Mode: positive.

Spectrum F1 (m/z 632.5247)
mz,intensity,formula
79.0543,269,C6H7+
81.0700,717,C6H9+
83.0856,187,C6H11+
91.0541,155,C7H7+
93.0698,385,C7H9+
95.0854,623,C7H11+
97.1011,137,C7H13+
105.0698,163,C8H9+
107.0854,267,C8H11+
109.1010,410,C8H13+
119.0855,164,C9H11+
121.1010,337,C9H13+
123.1165,176,C9H15+
125.0957,42,C8H13O+
131.0855,112,C10H11+
133.1012,197,C10H13+
135.1164,215,C10H15+
137.1323,77,C10H17+
145.1009,119,C11H13+
147.1169,179,C11H15+
149.1323,152,C11H17+
151.1482,41,C11H19+
159.1168,101,C12H15+
161.1323,168,C12H17+
163.1479,119,C12H19+
173.1319,106,C13H17+
175.1475,91,C13H19+
177.1640,52,C13H21+
187.1476,50,C14H19+
243.2106,83,C18H27+
261.2207,192,C18H29O+
263.2368,69,C18H31O+
335.2575,859,C21H35O3+
337.2732,999,C21H37O3+
597.4870,176,C39H65O4+ (loss of H2O + NH3)
615.4997,42,C39H67O5+ (loss of NH3)
Assignment: DG 18:2_18:3, C39H66O5, [M+NH4]+; diacylglycerol by its class-specific fragments. tR 6.9 min.

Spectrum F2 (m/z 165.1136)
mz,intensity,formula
83.0604,757,C4H7N2+ (loss of C4H6N2)
107.0601,170,C6H7N2+ (loss of C2H6N2)
122.0710,40,C6H8N3+ (loss of C2H5N)
123.0912,84,C7H11N2+ (loss of CH2N2)
124.0504,29,
124.0867,297,C6H10N3+ (loss of C2H3N)
147.0915,50,
148.0866,639,C8H10N3+ (loss of NH3)
165.1134,999,C8H13N4+ precursor
Assignment: Ion formula C8H13N4+; adduct and structure open. tR 7.7 min.

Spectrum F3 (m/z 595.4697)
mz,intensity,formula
79.0543,631,C6H7+
81.0700,490,C6H9+
91.0542,283,C7H7+
93.0698,999,C7H9+
95.0854,619,C7H11+
105.0700,257,C8H9+
107.0853,529,C8H11+
109.1011,242,C8H13+
116.1584,52,
117.0694,67,C9H9+
119.0853,293,C9H11+
121.1011,452,C9H13+
133.1012,121,C10H13+
135.1165,280,C10H15+
145.1013,68,C11H13+
147.1161,92,C11H15+
161.1320,68,C12H17+
163.1486,72,C12H19+
173.1322,90,C13H17+
264.9536,58,
317.2461,67,C21H33O2+
405.3127,67,
526.9427,65,
577.6234,59,
595.4739,568,C39H63O4+ precursor
Assignment: Ion formula C39H63O4+; adduct and structure open. Likely class: Glycerolipids. tR 7.4 min.

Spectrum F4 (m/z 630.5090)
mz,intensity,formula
79.0543,182,C6H7+
81.0699,402,C6H9+
83.0855,62,C6H11+
91.0541,109,C7H7+
93.0698,291,C7H9+
95.0854,392,C7H11+
97.1010,38,
105.0699,108,C8H9+
107.0854,197,C8H11+
109.1011,199,C8H13+
117.0697,45,C9H9+
119.0854,138,C9H11+
121.1010,209,C9H13+
123.1166,93,C9H15+
131.0853,97,C10H11+
133.1010,140,C10H13+
135.1166,183,C10H15+
137.1323,27,
145.1010,96,C11H13+
147.1166,108,C11H15+
149.1324,105,C11H17+
159.1167,108,C12H15+
161.1324,87,C12H17+
163.1479,57,C12H19+
171.1159,23,
173.1322,103,C13H17+
175.1480,40,
187.1479,48,C14H19+
241.1958,23,
243.2104,58,C18H27+
259.2049,47,C18H27O+
261.2208,164,C18H29O+
317.2476,33,
335.2575,999,C21H35O3+
337.2734,39,
595.4711,90,C39H63O4+ (loss of H2O + NH3)
Assignment: Lipid: DG 18:3_18:3 (C39H64O5, [M+NH4]+). Chain lengths come from the fragments; sn-positions and double-bond positions are open. tR 6.6 min.

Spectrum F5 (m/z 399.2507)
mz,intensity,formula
83.0855,262,C6H11+
98.9841,88,H4O4P+
101.0960,464,C6H13O+
124.9993,56,C2H6O4P+
143.0106,202,C2H8O5P+
199.0727,999,C6H16O5P+
299.1616,354,C12H28O6P+
299.1895,48,
377.2299,46,
399.2498,63,C18H40O7P+ precursor
Assignment: [M+H]+, C18H39O7P, C(COCCCC)OP(=O)(OCCOCCCC)OCCOCCCC, Tri(butoxyethyl)phosphate [level 2]. tR 5.3 min.

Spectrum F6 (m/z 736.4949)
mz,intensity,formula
79.0543,215,C6H7+
81.0700,305,C6H9+
83.0856,95,C6H11+
91.0539,100,C7H7+
93.0699,307,C7H9+
95.0854,305,C7H11+
97.1014,33,
105.0701,110,C8H9+
107.0856,168,C8H11+
109.1012,171,C8H13+
117.0698,24,
119.0857,122,C9H11+
121.1010,227,C9H13+
123.1166,22,
131.0854,60,C10H11+
133.1010,85,C10H13+
135.1168,116,C10H15+
145.1010,60,C11H13+
147.1170,31,
149.1321,75,C11H17+
159.1168,30,
161.1325,52,C12H17+
173.1324,25,
299.2572,263,C18H35O3+
304.2631,181,C20H34NO+
335.2579,68,C21H35O3+
547.4721,222,C35H63O4+
595.4715,999,C39H63O4+
595.5667,35,
Assignment: Fragments are those of a phosphatidylethanolamine. Mass fits PE 36:6, C41H70NO8P, as [M+H]+. tR 5.3 min.

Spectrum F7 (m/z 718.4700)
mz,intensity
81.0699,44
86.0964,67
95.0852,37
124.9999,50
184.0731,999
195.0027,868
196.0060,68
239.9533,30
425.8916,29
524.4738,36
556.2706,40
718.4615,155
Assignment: Unassigned. tR 5.4 min.

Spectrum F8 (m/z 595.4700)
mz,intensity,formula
79.0543,571,C6H7+
81.0699,601,C6H9+
83.0856,93,C6H11+
85.0649,20,
91.0541,329,C7H7+
93.0698,778,C7H9+
95.0486,21,
95.0854,602,C7H11+
97.0644,19,
97.1012,28,
105.0698,221,C8H9+
107.0853,429,C8H11+
109.1012,211,C8H13+
111.0807,26,
117.0700,93,C9H9+
119.0854,255,C9H11+
121.1010,489,C9H13+
123.1166,72,C9H15+
131.0853,164,C10H11+
133.1010,222,C10H13+
135.1166,305,C10H15+
137.1329,25,
145.1012,153,C11H13+
147.1168,159,C11H15+
149.1319,144,C11H17+
159.1171,122,C12H15+
161.1323,108,C12H17+
163.1475,19,
173.1323,111,C13H17+
175.1475,30,
187.1482,29,
243.2108,28,
261.2206,151,C18H29O+
317.2466,67,C21H33O2+
447.3481,29,
595.4713,999,C39H63O4+ precursor
Assignment: Ion formula C39H63O4+; adduct and structure open. Likely class: Glycerolipids. tR 5.7 min.

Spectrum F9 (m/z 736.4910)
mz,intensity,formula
79.0543,192,C6H7+
81.0699,211,C6H9+
83.0855,27,
91.0541,102,C7H7+
93.0698,309,C7H9+
95.0854,212,C7H11+
105.0698,86,C8H9+
107.0854,150,C8H11+
109.1010,90,C8H13+
117.0695,31,
119.0853,78,C9H11+
121.1010,191,C9H13+
123.1166,28,
131.0854,59,C10H11+
133.1010,85,C10H13+
135.1166,120,C10H15+
145.1010,44,C11H13+
147.1168,46,C11H15+
149.1323,42,C11H17+
159.1166,38,
161.1324,39,
173.1328,36,
261.2210,37,
304.2627,154,C20H34NO+
335.2578,66,C21H35O3+
595.4711,999,C39H63O4+
Assignment: PE 36:6, C41H70NO8P, [M+H]+; phosphatidylethanolamine by its class-specific fragments. tR 7.7 min.

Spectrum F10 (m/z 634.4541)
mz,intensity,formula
85.1013,153,C6H13+ (piece *CCCCCC)
87.0440,158,C4H7O2+
89.0596,999,C4H9O2+ (piece *CCOCCO)
91.0548,22,C7H7+ benzyl/tropylium
95.0853,26,
107.0498,22,
109.1013,28,
119.0485,23,C8H7O+
119.0857,25,C9H11+
121.0647,262,C8H9O+
131.0699,83,C6H11O3+
133.0857,683,C6H13O3+ (piece *CCOCCOCCO)
147.0439,84,
147.0801,83,C10H11O+
149.0960,93,C10H13O+
165.0909,95,C10H13O2+
175.0969,28,C8H15O4+
177.1117,216,C8H17O4+ (piece *CCOCCOCCOCCO)
193.1236,24,
209.1166,73,C12H17O3+
221.1378,33,C10H21O5+ (piece *CCOCCOCCOCCOCCO)
235.1328,28,
247.2051,232,C17H27O+ (piece *CCOc1ccc(CCCCCCCCC)cc1)
273.2207,21,C19H29O+
291.2310,400,C19H31O2+ (piece *CCOCCOc1ccc(CCCCCCCCC)cc1)
335.2580,44,C21H35O3+ (piece *CCOCCOCCOc1ccc(CCCCCCCCC)cc1)
357.9611,22,
496.9892,21,
617.4240,114,C33H61O10+ (loss of NH3)
Assignment: [M+NH4]+, C33H60O10, C(CC)CCCCCCc1ccc(OCCOCCOCCOCCOCCOCCOCCOCCOCCO)cc1, Nonoxynol-9 [level 2]. tR 5.4 min.

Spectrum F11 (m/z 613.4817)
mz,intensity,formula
79.0543,224,C6H7+
81.0699,616,C6H9+
83.0857,142,C6H11+
91.0541,182,C7H7+
93.0698,354,C7H9+
95.0854,529,C7H11+
97.1011,103,C7H13+
105.0700,195,C8H9+
107.0854,301,C8H11+
109.1010,330,C8H13+
117.0696,125,C9H9+
119.0853,281,C9H11+
121.1011,359,C9H13+
123.1166,182,C9H15+
131.0854,236,C10H11+
133.1010,209,C10H13+
135.1167,277,C10H15+
145.1009,301,C11H13+
147.1167,261,C11H15+
149.1324,210,C11H17+
159.1168,265,C12H15+
161.1324,265,C12H17+
163.1479,121,C12H19+
171.1170,118,C13H15+
173.1324,216,C13H17+
175.1478,137,C13H19+
185.1320,103,C14H17+
187.1475,160,C14H19+
199.1479,93,C15H19+
241.1952,96,C18H25+
259.2047,162,C18H27O+
261.2211,241,C18H29O+
335.2575,308,C21H35O3+
337.2737,178,C21H37O3+
595.4681,186,
613.4814,999,C39H65O5+ precursor
Assignment: Likely formula C39H64O5 ([M+H]+, ion C39H65O5+). tR 6.1 min.

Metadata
Species: Cucumis melo
Acquired on: Q Exactive
This injection: treatment: Bacillus subtilis eps mutant; material: radicle section (root); time: 5 days after seed treatment; extract: methanol; root section: inicio
Data set: Roots metabolome analysis bacteria
